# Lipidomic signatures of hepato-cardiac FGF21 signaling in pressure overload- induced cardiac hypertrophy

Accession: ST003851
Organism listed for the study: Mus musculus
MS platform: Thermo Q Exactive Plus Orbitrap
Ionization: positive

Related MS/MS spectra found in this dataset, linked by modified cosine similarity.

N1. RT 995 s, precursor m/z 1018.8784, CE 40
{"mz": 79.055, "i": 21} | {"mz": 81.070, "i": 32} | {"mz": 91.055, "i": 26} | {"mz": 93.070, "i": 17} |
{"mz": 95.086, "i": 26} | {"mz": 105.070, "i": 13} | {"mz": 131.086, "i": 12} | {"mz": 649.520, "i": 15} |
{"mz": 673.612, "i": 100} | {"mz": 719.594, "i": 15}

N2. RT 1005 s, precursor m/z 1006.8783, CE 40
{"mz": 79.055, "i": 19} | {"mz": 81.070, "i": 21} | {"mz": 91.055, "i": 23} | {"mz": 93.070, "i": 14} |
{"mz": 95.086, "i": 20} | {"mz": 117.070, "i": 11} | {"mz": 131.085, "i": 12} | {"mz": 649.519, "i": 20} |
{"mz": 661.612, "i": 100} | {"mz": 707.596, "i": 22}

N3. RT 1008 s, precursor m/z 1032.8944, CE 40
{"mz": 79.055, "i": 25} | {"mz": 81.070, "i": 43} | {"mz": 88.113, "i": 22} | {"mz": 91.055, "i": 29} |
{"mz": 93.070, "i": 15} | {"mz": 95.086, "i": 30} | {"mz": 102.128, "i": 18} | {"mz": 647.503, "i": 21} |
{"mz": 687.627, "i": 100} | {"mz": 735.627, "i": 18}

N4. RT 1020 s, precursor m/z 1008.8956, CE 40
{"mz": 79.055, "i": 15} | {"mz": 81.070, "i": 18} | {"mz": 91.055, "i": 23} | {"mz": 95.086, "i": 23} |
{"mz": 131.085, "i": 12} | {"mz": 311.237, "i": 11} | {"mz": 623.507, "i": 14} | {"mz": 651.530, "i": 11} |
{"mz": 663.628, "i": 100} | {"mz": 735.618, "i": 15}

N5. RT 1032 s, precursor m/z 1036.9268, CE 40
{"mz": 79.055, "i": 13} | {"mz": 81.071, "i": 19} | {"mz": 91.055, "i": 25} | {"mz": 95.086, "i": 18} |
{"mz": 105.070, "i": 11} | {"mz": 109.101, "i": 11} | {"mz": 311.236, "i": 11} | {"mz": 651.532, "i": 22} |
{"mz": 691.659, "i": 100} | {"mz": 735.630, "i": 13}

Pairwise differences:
N2 to N1: +12.000, +C
N2 to N4: +2.017, +H2
N4 to N5: +28.031, +C2H4
N3 to N5: +4.032, +H4

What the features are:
N1: C66H116NO6+; most likely C66H112O6 as [M+NH4]+. No structure assigned. Class: Glycerolipids.
N2: Lipid: TG 62:7 (C65H112O6, [M+NH4]+).
N4: Tentative composition C65H118NO6+.
N5: C67H122NO6+; most likely C67H118O6 as [M+NH4]+. No structure assigned. Class: Glycerolipids.
N3: Ion formula C67H118NO6+; adduct and structure open. Class: Glycerolipids.
